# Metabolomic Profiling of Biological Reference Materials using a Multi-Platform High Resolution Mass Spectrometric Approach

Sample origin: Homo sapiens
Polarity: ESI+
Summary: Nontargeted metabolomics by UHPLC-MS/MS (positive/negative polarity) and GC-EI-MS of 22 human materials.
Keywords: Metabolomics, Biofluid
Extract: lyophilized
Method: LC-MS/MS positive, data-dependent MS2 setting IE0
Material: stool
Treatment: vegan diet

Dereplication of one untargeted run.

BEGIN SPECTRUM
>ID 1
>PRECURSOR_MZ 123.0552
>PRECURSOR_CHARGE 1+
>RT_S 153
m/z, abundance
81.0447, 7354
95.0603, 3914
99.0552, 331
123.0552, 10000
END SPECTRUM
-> Composition C6H7N2O+; not identified further. Likely class: Azoles. Confidence 1.00.
Peak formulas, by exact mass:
123.0552 = C6H7N2O+ precursor
95.0603 = C5H7N2+ (CO lost)
81.0447 = C4H5N2+ (C2H2O lost)

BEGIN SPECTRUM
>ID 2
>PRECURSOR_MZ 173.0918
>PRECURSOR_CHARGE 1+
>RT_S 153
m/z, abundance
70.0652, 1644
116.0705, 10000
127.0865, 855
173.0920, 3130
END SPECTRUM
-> [M+H]+ of C7H12N2O3: Glycyl-L-proline, NCC(=O)N1CCCC1C(=O)O, or an isomer much like it. Likely class: Carboxylic acids and derivatives. Confidence 0.90.
Peak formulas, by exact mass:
173.0920 = C7H13N2O3+ precursor
127.0865 = C6H11N2O+ (CH2O2 lost)
116.0705 = C5H10NO2+ (C2H3NO lost)
70.0652 = C4H8N+ (C3H5NO3 lost)
Candidates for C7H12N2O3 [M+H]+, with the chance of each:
Glycyl-L-proline, NCC(=O)N1CCCC1C(=O)O (0.90)
other (0.10)

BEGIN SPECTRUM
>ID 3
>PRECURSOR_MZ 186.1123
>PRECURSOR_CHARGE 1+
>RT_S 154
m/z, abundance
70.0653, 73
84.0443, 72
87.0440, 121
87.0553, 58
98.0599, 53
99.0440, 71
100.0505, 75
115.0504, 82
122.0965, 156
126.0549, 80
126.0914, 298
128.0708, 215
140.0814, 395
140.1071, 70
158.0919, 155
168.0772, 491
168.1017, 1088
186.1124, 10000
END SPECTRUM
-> Likely formula C9H15NO3 ([M+H]+, ion C9H16NO3+). Confidence 0.94.
Peak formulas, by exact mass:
186.1124 = C9H16NO3+ precursor
168.1017 = C9H14NO2+ (H2O lost)
168.0772 = C9H12O3+•
140.1071 = C8H14NO+ (CH2O2 lost)
128.0708 = C6H10NO2+ (C3H6O lost)
126.0914 = C7H12NO+ (C2H4O2 lost)
126.0549 = C6H8NO2+ (C3H8O lost)
122.0965 = C8H12N+ (CH2O2 + H2O lost)
99.0440 = C5H7O2+ (C4H9NO lost)
98.0599 = C5H8NO+ (C4H8O2 lost)
87.0440 = C4H7O2+ (C5H9NO lost)
84.0443 = C4H6NO+ (C5H10O2 lost)
70.0653 = C4H8N+ (C5H8O3 lost)
Candidates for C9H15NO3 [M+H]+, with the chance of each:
CC1(O)CN2CCCC2C1C(=O)O (0.15)
Ecgonine, CN1C2CCC1C(C(=O)O)C(O)C2 (0.11)
Otonecine, CN1CC=C(CO)C(=O)C(O)CC1 (0.06)
prima-1, O=C1C2CCN(CC2)C1(CO)CO (0.04)
other (0.64)

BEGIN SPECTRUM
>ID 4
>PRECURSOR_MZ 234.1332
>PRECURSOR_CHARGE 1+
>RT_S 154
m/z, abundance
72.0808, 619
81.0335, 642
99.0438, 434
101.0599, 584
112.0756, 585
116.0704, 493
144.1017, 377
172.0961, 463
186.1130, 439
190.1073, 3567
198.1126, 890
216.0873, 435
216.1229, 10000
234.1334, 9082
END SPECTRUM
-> Likely formula C10H19NO5 ([M+H]+, ion C10H20NO5+). Confidence 0.96.
Peak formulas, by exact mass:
234.1334 = C10H20NO5+ precursor
216.1229 = C10H18NO4+ (H2O lost)
198.1126 = C10H16NO3+ (2 H2O lost)
190.1073 = C8H16NO4+ (C2H4O lost)
186.1130 = C9H16NO3+ (CH4O2 lost)
172.0961 = C8H14NO3+ (C2H6O2 lost)
116.0704 = C5H10NO2+ (C5H10O3 lost)
112.0756 = C6H10NO+ (C4H10O4 lost)
101.0599 = C5H9O2+ (C5H11NO3 lost)
99.0438 = C5H7O2+ (C5H13NO3 lost)
81.0335 = C5H5O+ (C5H15NO4 lost)
72.0808 = C4H10N+ (C6H10O5 lost)

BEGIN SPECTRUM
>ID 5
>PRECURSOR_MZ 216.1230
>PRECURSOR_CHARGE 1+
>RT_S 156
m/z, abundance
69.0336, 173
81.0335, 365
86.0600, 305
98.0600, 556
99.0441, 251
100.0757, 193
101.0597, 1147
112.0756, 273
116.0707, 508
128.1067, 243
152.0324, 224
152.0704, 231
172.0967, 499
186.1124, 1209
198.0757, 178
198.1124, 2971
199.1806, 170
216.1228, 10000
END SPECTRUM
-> Composition C10H18NO4+; not identified further. Confidence 0.99. Possibly an in-source product of 4.
Peak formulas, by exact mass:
216.1228 = C10H18NO4+ precursor
198.1124 = C10H16NO3+ (H2O lost)
186.1124 = C9H16NO3+ (CH2O lost)
172.0967 = C8H14NO3+ (C2H4O lost)
152.0704 = C8H10NO2+ (C2H8O2 lost)
128.1067 = C7H14NO+ (C3H4O3 lost)
116.0707 = C5H10NO2+ (C5H8O2 lost)
112.0756 = C6H10NO+ (C4H8O3 lost)
101.0597 = C5H9O2+ (C5H9NO2 lost)
100.0757 = C5H10NO+ (C5H8O3 lost)
99.0441 = C5H7O2+ (C5H11NO2 lost)
98.0600 = C5H8NO+ (C5H10O3 lost)
86.0600 = C4H8NO+ (C6H10O3 lost)
81.0335 = C5H5O+ (C5H13NO3 lost)
69.0336 = C4H5O+ (C6H13NO3 lost)

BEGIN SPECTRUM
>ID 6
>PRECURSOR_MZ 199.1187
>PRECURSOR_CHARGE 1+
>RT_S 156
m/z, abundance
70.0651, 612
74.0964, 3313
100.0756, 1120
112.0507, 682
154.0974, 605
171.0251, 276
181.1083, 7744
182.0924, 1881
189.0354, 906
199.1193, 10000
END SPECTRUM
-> Composition C8H15N4O2+; not identified further. Confidence 0.99.
Peak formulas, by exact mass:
199.1193 = C8H15N4O2+ precursor
182.0924 = C8H12N3O2+ (NH3 lost)
181.1083 = C8H13N4O+ (H2O lost)
154.0974 = C7H12N3O+ (CH3NO lost)
112.0507 = C4H6N3O+ (C4H9NO lost)
100.0756 = C5H10NO+ (C3H5N3O lost)
74.0964 = C4H12N+ (C4H3N3O2 lost)
70.0651 = C4H8N+ (C4H7N3O2 lost)

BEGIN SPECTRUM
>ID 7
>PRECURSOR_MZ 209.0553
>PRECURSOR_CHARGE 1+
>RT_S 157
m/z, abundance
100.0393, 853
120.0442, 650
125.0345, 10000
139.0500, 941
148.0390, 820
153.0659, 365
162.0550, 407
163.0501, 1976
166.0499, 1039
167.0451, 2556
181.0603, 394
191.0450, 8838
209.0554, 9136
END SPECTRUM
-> Composition C9H9N2O4+; not identified further. Confidence 0.99.
Peak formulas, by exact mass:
209.0554 = C9H9N2O4+ precursor
191.0450 = C9H7N2O3+ (H2O lost)
167.0451 = C7H7N2O3+ (C2H2O lost)
166.0499 = C8H8NO3+ (HNCO lost)
163.0501 = C8H7N2O2+ (CH2O2 lost)
148.0390 = C8H6NO2+ (CH3NO2 lost)
139.0500 = C6H7N2O2+ (C3H2O2 lost)
125.0345 = C5H5N2O2+ (C4H4O2 lost)
120.0442 = C7H6NO+ (C2H3NO3 lost)
100.0393 = C4H6NO2+ (C5H3NO2 lost)

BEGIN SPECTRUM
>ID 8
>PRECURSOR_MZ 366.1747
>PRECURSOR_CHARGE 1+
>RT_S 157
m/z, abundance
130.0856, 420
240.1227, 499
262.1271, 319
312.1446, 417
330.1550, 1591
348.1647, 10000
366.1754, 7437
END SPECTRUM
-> C15H28NO9+ fits the precursor and fragments; [M+H]+ of C15H27NO9. Structure not assigned.
Peak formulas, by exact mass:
366.1754 = C15H28NO9+ precursor
348.1647 = C15H26NO8+ (H2O lost)
330.1550 = C15H24NO7+ (2 H2O lost)
312.1446 = C15H22NO6+ (3 H2O lost)
240.1227 = C12H18NO4+ (C3H10O5 lost)
130.0856 = C6H12NO2+

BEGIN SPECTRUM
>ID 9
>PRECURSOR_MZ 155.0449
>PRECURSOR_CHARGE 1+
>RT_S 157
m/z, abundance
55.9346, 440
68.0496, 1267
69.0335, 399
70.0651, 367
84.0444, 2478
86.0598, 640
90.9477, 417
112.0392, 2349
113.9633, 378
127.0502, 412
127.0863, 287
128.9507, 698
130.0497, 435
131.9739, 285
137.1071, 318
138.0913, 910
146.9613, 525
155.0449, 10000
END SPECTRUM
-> Composition C6H7N2O3+; not identified further. Confidence 1.00.
Peak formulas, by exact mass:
155.0449 = C6H7N2O3+ precursor
127.0502 = C5H7N2O2+ (CO lost)
112.0392 = C5H6NO2+ (HNCO lost)
84.0444 = C4H6NO+ (C2HNO2 lost)
69.0335 = C4H5O+ (C2H2N2O2 lost)
68.0496 = C4H6N+ (C2HNO3 lost)
Candidates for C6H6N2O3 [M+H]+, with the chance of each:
2-(2,4-dioxo-1H-pyrimidin-5-yl)acetaldehyde, O=CCc1c[nH]c(=O)[nH]c1=O (0.11)
other (0.89)

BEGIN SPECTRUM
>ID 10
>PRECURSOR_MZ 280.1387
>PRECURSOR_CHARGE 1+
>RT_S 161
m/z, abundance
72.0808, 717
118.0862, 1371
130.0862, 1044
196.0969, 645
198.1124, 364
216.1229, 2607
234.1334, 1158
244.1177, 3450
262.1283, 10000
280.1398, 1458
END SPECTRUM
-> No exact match. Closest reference: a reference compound, CC(C)CC(NC(C=O)C(O)C(O)C(O)CO)C(=O)O ([M+H]+ 294.1547), shifted by -14.0157 (-CH2). (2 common, 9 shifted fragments) Formula C11H21NO7, [M+H]+. Likely change: one CH2 fewer (demethylated form or lower homolog). The scaffold is a hypothesis.
Peak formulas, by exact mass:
280.1398 = C11H22NO7+ precursor
262.1283 = C11H20NO6+ (H2O lost)
244.1177 = C11H18NO5+ (2 H2O lost)
234.1334 = C10H20NO5+ (CH2O2 lost)
216.1229 = C10H18NO4+ (CH2O2 + H2O lost)
198.1124 = C10H16NO3+ (CH6O4 lost)
196.0969 = C10H14NO3+ (CH8O4 lost)
118.0862 = C5H12NO2+ (C6H10O5 lost)
72.0808 = C4H10N+

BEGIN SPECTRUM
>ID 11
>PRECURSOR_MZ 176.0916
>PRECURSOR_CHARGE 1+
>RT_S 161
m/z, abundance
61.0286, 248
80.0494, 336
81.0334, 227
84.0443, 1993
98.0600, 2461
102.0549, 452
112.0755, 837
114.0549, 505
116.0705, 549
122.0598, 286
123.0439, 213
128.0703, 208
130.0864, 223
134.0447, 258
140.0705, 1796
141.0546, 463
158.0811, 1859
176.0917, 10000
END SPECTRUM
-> Likely formula C7H13NO4 ([M+H]+, ion C7H14NO4+). Confidence 0.77.
Peak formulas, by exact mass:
176.0917 = C7H14NO4+ precursor
158.0811 = C7H12NO3+ (H2O lost)
141.0546 = C7H9O3+ (H2O + NH3 lost)
140.0705 = C7H10NO2+ (2 H2O lost)
134.0447 = C4H8NO4+ (C3H6 lost)
130.0864 = C6H12NO2+ (CH2O2 lost)
128.0703 = C6H10NO2+ (CH4O2 lost)
123.0439 = C7H7O2+ (2 H2O + NH3 lost)
122.0598 = C7H8NO+ (3 H2O lost)
116.0705 = C5H10NO2+ (C2H4O2 lost)
114.0549 = C5H8NO2+ (C2H6O2 lost)
112.0755 = C6H10NO+ (CH2O2 + H2O lost)
102.0549 = C4H8NO2+ (C3H6O2 lost)
98.0600 = C5H8NO+ (C2H6O3 lost)
84.0443 = C4H6NO+ (C3H8O3 lost)
81.0334 = C5H5O+ (C2H9NO3 lost)
80.0494 = C5H6N+ (C2H8O4 lost)
61.0286 = C2H5O2+ (C5H9NO2 lost)

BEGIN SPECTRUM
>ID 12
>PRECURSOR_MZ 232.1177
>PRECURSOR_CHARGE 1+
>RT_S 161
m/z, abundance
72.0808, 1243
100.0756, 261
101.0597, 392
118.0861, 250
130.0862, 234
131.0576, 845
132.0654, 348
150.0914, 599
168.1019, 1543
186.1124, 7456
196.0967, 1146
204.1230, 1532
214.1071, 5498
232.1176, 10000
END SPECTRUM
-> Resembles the [M+H]+ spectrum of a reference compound (CC(O)CN1CC(O)CC1C(=O)O, m/z 190.1074); the precursor differs by +C2H2O. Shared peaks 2, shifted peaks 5. Ion C10H18NO5+, neutral C10H17NO5. The formula is firmer than the structure.
Peak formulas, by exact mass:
232.1176 = C10H18NO5+ precursor
214.1071 = C10H16NO4+ (H2O lost)
196.0967 = C10H14NO3+ (2 H2O lost)
186.1124 = C9H16NO3+ (CH2O2 lost)
168.1019 = C9H14NO2+ (CH2O2 + H2O lost)
150.0914 = C9H12NO+ (CH6O4 lost)

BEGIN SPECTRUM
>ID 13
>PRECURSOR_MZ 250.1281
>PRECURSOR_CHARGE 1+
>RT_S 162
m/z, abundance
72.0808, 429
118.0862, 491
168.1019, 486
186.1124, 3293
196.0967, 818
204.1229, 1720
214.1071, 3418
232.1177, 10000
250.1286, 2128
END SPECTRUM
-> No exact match. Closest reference: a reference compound, CC(O)C(NC(C)C(O)O)C(=O)O ([M+H]+ 194.1023), shifted by +56.0262 (+C3H4O). 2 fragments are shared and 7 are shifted. Likely C10H19NO6, observed as [M+H]+. The formula is firmer than the structure.
Peak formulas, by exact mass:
250.1286 = C10H20NO6+ precursor
232.1177 = C10H18NO5+ (H2O lost)
214.1071 = C10H16NO4+ (2 H2O lost)
204.1229 = C9H18NO4+ (CH2O2 lost)
196.0967 = C10H14NO3+ (3 H2O lost)
186.1124 = C9H16NO3+ (CH2O2 + H2O lost)
168.1019 = C9H14NO2+ (CH6O4 lost)

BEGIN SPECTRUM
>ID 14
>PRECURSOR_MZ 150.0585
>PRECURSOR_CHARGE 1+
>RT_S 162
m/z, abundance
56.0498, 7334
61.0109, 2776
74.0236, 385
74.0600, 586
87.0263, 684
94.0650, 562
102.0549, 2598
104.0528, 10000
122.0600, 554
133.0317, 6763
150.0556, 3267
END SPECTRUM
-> Neutral formula C5H11NO2S ([M+H]+); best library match Methionine, SMILES CSCCC(N)C(=O)O. Compound class: Carboxylic acids and derivatives.
Peak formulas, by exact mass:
133.0317 = C5H9O2S+ (NH3 lost)
104.0528 = C4H10NS+ (CH2O2 lost)
102.0549 = C4H8NO2+ (CH4S lost)
87.0263 = C4H7S+ (CH5NO2 lost)
74.0600 = C3H8NO+ (C2H4OS lost)
74.0236 = C2H4NO2+ (C3H8S lost)
61.0109 = C2H5S+ (C3H7NO2 lost)
56.0498 = C3H6N+ (C2H6O2S lost)

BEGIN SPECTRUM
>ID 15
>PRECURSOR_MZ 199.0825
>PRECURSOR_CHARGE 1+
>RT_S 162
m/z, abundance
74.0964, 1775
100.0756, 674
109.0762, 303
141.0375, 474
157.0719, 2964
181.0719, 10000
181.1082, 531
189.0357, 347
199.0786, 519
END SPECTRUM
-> Likely formula C7H10N4O3 ([M+H]+, ion C7H11N4O3+). Likely class: Organonitrogen compounds. Confidence 0.97.
Peak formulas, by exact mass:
181.0719 = C7H9N4O2+ (H2O lost)
157.0719 = C5H9N4O2+ (C2H2O lost)
100.0756 = C5H10NO+ (C2HN3O2 lost)
Candidates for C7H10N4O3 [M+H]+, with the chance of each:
5-Acetylamino-6-amino-3-methyluracil, CC(=O)Nc1c(N)[nH]c(=O)n(C)c1=O (0.30)
6-amino-5[N-methylformylamino]-1-methyluracil, CC(=O)Nc1c(O)nc(=O)n(C)c1N (0.05)
2-hydroxy-1,7-dimethyl-3,9-dihydro-2H-purine-6,8-dione, CN1C(=O)c2c([nH]c(=O)n2C)NC1O (0.04)
other (0.61)

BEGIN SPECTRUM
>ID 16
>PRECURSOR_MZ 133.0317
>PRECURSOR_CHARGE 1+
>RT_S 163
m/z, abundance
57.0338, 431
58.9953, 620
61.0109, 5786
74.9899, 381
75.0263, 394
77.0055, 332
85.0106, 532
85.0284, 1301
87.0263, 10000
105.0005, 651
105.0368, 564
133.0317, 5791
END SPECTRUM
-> Composition C5H9O2S+; not identified further. Likely class: Lactones. Confidence 1.00.
Peak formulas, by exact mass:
133.0317 = C5H9O2S+ precursor
105.0368 = C4H9OS+ (CO lost)
105.0005 = C3H5O2S+ (C2H4 lost)
87.0263 = C4H7S+ (CH2O2 lost)
85.0284 = C4H5O2+ (CH4S lost)
85.0106 = C4H5S+ (CH4O2 lost)
61.0109 = C2H5S+ (C3H4O2 lost)
58.9953 = C2H3S+ (C3H6O2 lost)
57.0338 = C3H5O+ (C2H4OS lost)

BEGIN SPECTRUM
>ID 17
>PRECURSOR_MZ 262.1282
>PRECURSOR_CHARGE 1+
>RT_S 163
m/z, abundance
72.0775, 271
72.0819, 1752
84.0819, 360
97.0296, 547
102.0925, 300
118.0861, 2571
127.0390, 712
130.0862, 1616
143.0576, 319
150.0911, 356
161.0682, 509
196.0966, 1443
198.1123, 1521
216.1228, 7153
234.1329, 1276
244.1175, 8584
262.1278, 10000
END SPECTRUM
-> Composition C11H20NO6+; not identified further. Likely class: Carboxylic acids and derivatives. Confidence 1.00.
Peak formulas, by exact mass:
262.1278 = C11H20NO6+ precursor
244.1175 = C11H18NO5+ (H2O lost)
234.1329 = C10H20NO5+ (CO lost)
216.1228 = C10H18NO4+ (CH2O2 lost)
198.1123 = C10H16NO3+ (CH2O2 + H2O lost)
196.0966 = C10H14NO3+ (CH6O3 lost)
150.0911 = C9H12NO+ (C2H8O5 lost)
130.0862 = C6H12NO2+ (C5H8O4 lost)
127.0390 = C6H7O3+ (C5H13NO3 lost)
118.0861 = C5H12NO2+ (C6H8O4 lost)

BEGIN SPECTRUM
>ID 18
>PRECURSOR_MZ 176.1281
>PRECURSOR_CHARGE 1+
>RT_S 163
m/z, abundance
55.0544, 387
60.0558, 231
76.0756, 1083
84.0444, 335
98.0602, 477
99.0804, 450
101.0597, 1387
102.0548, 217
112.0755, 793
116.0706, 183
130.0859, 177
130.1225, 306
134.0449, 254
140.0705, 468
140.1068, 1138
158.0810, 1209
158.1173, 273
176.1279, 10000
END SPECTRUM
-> Likely formula C8H17NO3 ([M+H]+, ion C8H18NO3+). Confidence 0.95.
Peak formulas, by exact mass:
176.1279 = C8H18NO3+ precursor
158.1173 = C8H16NO2+ (H2O lost)
140.1068 = C8H14NO+ (2 H2O lost)
130.1225 = C7H16NO+ (CH2O2 lost)
130.0859 = C6H12NO2+ (C2H6O lost)
116.0706 = C5H10NO2+ (C3H8O lost)
112.0755 = C6H10NO+ (C2H8O2 lost)
102.0548 = C4H8NO2+ (C4H10O lost)
101.0597 = C5H9O2+ (C3H9NO lost)
99.0804 = C6H11O+ (C2H7NO2 lost)
98.0602 = C5H8NO+ (C3H10O2 lost)
84.0444 = C4H6NO+ (C4H12O2 lost)
76.0756 = C3H10NO+ (C5H8O2 lost)
55.0544 = C4H7+ (C4H11NO3 lost)
Candidates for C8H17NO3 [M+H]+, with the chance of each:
5-(3-hydroxypropylamino)pentanoic acid, O=C(O)CCCCNCCCO (0.26)
other (0.74)

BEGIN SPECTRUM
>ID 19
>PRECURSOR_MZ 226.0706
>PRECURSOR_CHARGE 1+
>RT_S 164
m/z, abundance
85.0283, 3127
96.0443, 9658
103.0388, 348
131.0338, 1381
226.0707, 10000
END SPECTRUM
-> Composition C10H12NO5+; not identified further. Confidence 0.94.
Peak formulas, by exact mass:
226.0707 = C10H12NO5+ precursor
131.0338 = C5H7O4+ (C5H5NO lost)
96.0443 = C5H6NO+ (C5H6O4 lost)
85.0283 = C4H5O2+ (C6H7NO3 lost)
Candidates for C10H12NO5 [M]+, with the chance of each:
O=C(O)CCC(C(=O)O)[n+]1cccc(O)c1 (in silico) (0.18)
other (0.82)

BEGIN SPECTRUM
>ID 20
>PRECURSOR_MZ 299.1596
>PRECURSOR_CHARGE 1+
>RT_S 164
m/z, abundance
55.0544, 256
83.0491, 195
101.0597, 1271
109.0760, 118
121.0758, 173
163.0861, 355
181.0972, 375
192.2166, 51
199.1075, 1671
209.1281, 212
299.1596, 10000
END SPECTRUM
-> Ion C14H23N2O5+; neutral C14H22N2O5, RDBE 5; structure open.
Peak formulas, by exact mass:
299.1596 = C14H23N2O5+ precursor
209.1281 = C11H17N2O2+ (C3H6O3 lost)
199.1075 = C9H15N2O3+ (C5H8O2 lost)
181.0972 = C9H13N2O2+ (C5H10O3 lost)
163.0861 = C9H11N2O+ (C5H12O4 lost)
121.0758 = C7H9N2+ (C7H14O5 lost)
109.0760 = C6H9N2+ (C8H14O5 lost)
101.0597 = C5H9O2+ (C9H14N2O3 lost)
83.0491 = C5H7O+
55.0544 = C4H7+

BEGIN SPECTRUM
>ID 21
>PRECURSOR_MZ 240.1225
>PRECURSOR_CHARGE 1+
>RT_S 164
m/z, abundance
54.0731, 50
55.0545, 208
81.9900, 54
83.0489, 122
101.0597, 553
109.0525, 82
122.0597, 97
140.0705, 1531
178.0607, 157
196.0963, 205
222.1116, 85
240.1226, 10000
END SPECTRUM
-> Composition C12H18NO4+; not identified further. Confidence 0.99.
Peak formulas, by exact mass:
240.1226 = C12H18NO4+ precursor
222.1116 = C12H16NO3+ (H2O lost)
196.0963 = C10H14NO3+ (C2H4O lost)
140.0705 = C7H10NO2+ (C5H8O2 lost)
122.0597 = C7H8NO+ (C5H10O3 lost)
101.0597 = C5H9O2+ (C7H9NO2 lost)
83.0489 = C5H7O+ (C7H11NO3 lost)
55.0545 = C4H7+ (C8H11NO4 lost)
Candidates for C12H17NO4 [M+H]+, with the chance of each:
CCc1c(O)c(=O)ccn1CCCCC(=O)O (in silico) (0.17)
other (0.83)

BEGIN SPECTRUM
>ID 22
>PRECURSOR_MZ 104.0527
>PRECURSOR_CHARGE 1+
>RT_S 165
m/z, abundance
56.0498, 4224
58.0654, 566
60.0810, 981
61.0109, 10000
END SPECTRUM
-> Composition C4H10NS+; not identified further. May be an in-source fragment. Confidence 1.00.
Peak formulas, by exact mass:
61.0109 = C2H5S+ (C2H5N lost)
60.0810 = C3H10N+ (CS lost)
58.0654 = C3H8N+ (CH2S lost)
56.0498 = C3H6N+ (CH4S lost)

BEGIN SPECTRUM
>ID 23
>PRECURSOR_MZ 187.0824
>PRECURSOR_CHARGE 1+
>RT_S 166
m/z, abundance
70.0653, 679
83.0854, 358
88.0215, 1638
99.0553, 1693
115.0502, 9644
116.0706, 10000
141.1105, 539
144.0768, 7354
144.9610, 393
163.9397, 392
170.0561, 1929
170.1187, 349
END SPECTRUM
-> Composition C6H11N4O3+; not identified further. Confidence 0.93.
Peak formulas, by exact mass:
170.0561 = C6H8N3O3+ (NH3 lost)
144.0768 = C5H10N3O2+ (HNCO lost)
116.0706 = C5H10NO2+ (CHN3O lost)
115.0502 = C4H7N2O2+ (C2H4N2O lost)
99.0553 = C4H7N2O+ (C2H4N2O2 lost)
70.0653 = C4H8N+ (C2H3N3O3 lost)

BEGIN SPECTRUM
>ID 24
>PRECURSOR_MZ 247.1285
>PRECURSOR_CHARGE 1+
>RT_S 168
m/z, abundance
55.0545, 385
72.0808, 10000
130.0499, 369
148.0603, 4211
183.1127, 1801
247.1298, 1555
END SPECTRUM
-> Level 2: Val-Glu | C10H18N2O5 | [M+H]+ | C(N)(C(=O)NC(CCC(=O)O)C(=O)O)C(C)C. (Organic acids and derivatives / Carboxylic acids and derivatives).
Peak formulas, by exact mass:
247.1298 = C10H19N2O5+ precursor
148.0603 = C5H10NO4+ (*NC(CCC(=O)O)C(=O)O)
130.0499 = C5H8NO3+ (C5H11NO2 lost)
72.0808 = C4H10N+ valine immonium
55.0545 = C4H7+ (C6H12N2O5 lost)

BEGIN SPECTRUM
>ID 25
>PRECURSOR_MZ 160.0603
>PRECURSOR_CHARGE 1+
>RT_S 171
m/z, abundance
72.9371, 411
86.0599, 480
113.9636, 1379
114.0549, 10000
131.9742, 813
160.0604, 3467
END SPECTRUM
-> Composition C6H10NO4+; not identified further. Confidence 0.99.
Peak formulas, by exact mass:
160.0604 = C6H10NO4+ precursor
114.0549 = C5H8NO2+ (CH2O2 lost)
86.0599 = C4H8NO+ (C2H2O3 lost)
Candidates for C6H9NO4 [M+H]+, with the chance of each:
5-hydroxy-6-oxopiperidine-2-carboxylic acid, O=C1NC(C(=O)O)CCC1O (0.17)
2-iminohexanedioic acid, N=C(CCCC(=O)O)C(=O)O (0.17)
O=C(O)C1CCC(C(=O)O)N1 (0.15)
other (0.51)

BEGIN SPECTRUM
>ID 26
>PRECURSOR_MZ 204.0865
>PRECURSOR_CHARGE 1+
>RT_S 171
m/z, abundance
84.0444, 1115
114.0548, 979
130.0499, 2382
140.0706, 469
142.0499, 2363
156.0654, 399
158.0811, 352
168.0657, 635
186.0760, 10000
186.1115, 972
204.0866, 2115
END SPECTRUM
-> Composition C8H14NO5+; not identified further. Likely class: Carboxylic acids and derivatives. Confidence 1.00.
Peak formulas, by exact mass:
204.0866 = C8H14NO5+ precursor
186.0760 = C8H12NO4+ (H2O lost)
168.0657 = C8H10NO3+ (2 H2O lost)
142.0499 = C6H8NO3+ (C2H6O2 lost)
140.0706 = C7H10NO2+ (CH2O2 + H2O lost)
130.0499 = C5H8NO3+ (C3H6O2 lost)
114.0548 = C5H8NO2+ (C3H6O3 lost)
84.0444 = C4H6NO+ (C4H8O4 lost)

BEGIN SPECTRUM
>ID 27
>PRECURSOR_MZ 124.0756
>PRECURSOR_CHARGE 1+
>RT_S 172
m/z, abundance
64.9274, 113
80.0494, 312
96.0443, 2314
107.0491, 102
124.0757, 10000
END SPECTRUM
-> Composition C7H10NO+; not identified further. Confidence 1.00.
Peak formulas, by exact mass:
124.0757 = C7H10NO+ precursor
107.0491 = C7H7O+ (NH3 lost)
96.0443 = C5H6NO+ (C2H4 lost)
80.0494 = C5H6N+ (C2H4O lost)

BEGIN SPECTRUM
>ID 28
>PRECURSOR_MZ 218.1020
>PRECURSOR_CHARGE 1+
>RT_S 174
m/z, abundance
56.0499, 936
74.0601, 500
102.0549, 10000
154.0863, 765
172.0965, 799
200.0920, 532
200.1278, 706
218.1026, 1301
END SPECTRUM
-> Likely formula C9H15NO5 ([M+H]+, ion C9H16NO5+). Likely class: Carboxylic acids and derivatives. Confidence 0.92.
Peak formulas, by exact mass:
218.1026 = C9H16NO5+ precursor
200.0920 = C9H14NO4+ (H2O lost)
172.0965 = C8H14NO3+ (CH2O2 lost)
154.0863 = C8H12NO2+ (CH2O2 + H2O lost)
102.0549 = C4H8NO2+ (C5H8O3 lost)
74.0601 = C3H8NO+ (C6H8O4 lost)
56.0499 = C3H6N+ (C6H10O5 lost)

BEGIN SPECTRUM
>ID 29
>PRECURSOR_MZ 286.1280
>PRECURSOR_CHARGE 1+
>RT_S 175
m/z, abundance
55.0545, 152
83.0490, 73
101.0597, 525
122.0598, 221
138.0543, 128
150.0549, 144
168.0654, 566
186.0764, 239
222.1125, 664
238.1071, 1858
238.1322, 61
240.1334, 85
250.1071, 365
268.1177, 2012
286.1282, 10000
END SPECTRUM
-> C13H20NO6+ fits the precursor and fragments; [M+H]+ of C13H19NO6. Structure not assigned.
Peak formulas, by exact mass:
286.1282 = C13H20NO6+ precursor
268.1177 = C13H18NO5+ (H2O lost)
250.1071 = C13H16NO4+ (2 H2O lost)
238.1071 = C12H16NO4+ (CH4O2 lost)
222.1125 = C12H16NO3+ (CH2O2 + H2O lost)
186.0764 = C8H12NO4+ (C5H8O2 lost)
168.0654 = C8H10NO3+ (C5H10O3 lost)
150.0549 = C8H8NO2+ (C5H12O4 lost)
138.0543 = C7H8NO2+ (C6H12O4 lost)
122.0598 = C7H8NO+ (C6H12O5 lost)
101.0597 = C5H9O2+ (C8H11NO4 lost)
55.0545 = C4H7+
